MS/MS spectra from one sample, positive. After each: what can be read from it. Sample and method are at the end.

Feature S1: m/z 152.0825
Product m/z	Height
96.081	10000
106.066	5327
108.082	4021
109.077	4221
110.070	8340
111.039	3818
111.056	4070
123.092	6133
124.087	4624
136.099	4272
The ion is C7H10N3O+. tR 12.0 min.
Peak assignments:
96.081 C6H10N+ (CN2O lost)
109.077 C6H9N2+ (HNCO lost)
110.070 C5H8N3+ (C2H2O lost)
111.056 C5H7N2O+ (C2H3N lost)
124.087 C6H10N3+ (CO lost)

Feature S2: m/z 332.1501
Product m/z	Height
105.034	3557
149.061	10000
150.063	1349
C18H18O5, seen as [M+NH4]+; assigned to Diethylene glycol dibenzoate, O=C(OCCOCCOC(=O)c1ccccc1)c1ccccc1. Likely class: Benzene and substituted derivatives. tR 8.5 min.
Peak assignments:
105.034 C7H5O+ benzoyl
149.061 C9H9O2+ (piece *CCOC(=O)c1ccccc1)
Candidates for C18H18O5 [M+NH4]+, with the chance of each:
Diethylene glycol dibenzoate, O=C(OCCOCCOC(=O)c1ccccc1)c1ccccc1, p=0.97
something else, p=0.03

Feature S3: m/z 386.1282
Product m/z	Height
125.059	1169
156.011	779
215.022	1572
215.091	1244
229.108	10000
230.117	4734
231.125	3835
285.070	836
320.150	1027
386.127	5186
C18H20N5O3S+; most likely C18H19N5O3S as [M+H]+. No structure assigned. Likely class: Benzene and substituted derivatives. tR 5.4 min.
Peak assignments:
125.059 C7H9O2+
156.011 C6H6NO2S+
229.108 C12H13N4O+ (C6H7NO2S lost)
230.117 C14H16NO2+ (C4H4N4OS lost)
231.125 C12H15N4O+ (C6H5NO2S lost)
285.070 C15H13N2O2S+ (C3H7N3O lost)
320.150 C18H18N5O+ (H2O2S lost)
386.127 precursor
Candidates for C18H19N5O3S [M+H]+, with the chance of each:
Nc1ccc(S(=O)(=O)Nc2nc3ccccc3nc2N2CCOCC2)cc1, p=0.11
something else, p=0.89

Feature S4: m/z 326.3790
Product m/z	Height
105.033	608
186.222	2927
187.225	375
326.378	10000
Didecyl-dimethylammonium, CCCCCCCCCC[N+](C)(C)CCCCCCCCCC or a close isomer (C22H48N, [M]+). Likely class: Organonitrogen compounds. tR 8.0 min.
Peak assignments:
186.222 C12H28N+ (C10H20 lost)
326.378 precursor
Candidates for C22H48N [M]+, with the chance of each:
Didecyl-dimethylammonium, CCCCCCCCCC[N+](C)(C)CCCCCCCCCC, p=0.94
something else, p=0.06

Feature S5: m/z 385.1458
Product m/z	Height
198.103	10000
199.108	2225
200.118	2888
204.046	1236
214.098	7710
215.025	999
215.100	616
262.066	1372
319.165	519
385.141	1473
C18H21N6O2S+; most likely C18H20N6O2S as [M+H]+. No structure assigned. Likely class: Benzene and substituted derivatives. tR 4.4 min.
Peak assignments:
200.118 C12H14N3+ (C6H7N3O2S lost)
214.098 C12H12N3O+ (C6H9N3OS lost)
262.066 C12H12N3O2S+ (C6H9N3 lost)
319.165 C18H19N6+ (H2O2S lost)
385.141 precursor
Candidates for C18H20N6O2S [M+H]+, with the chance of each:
Cc1cc(C)nc(Nc2ccc(S(=O)(=O)Nc3nc(C)cc(C)n3)cc2)n1 (in silico), p=0.23
something else, p=0.77

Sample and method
Mass spectrometer: maXis
Run type: blank
Method: C18 RP-UPLC maXis Impact positive mode
Keywords: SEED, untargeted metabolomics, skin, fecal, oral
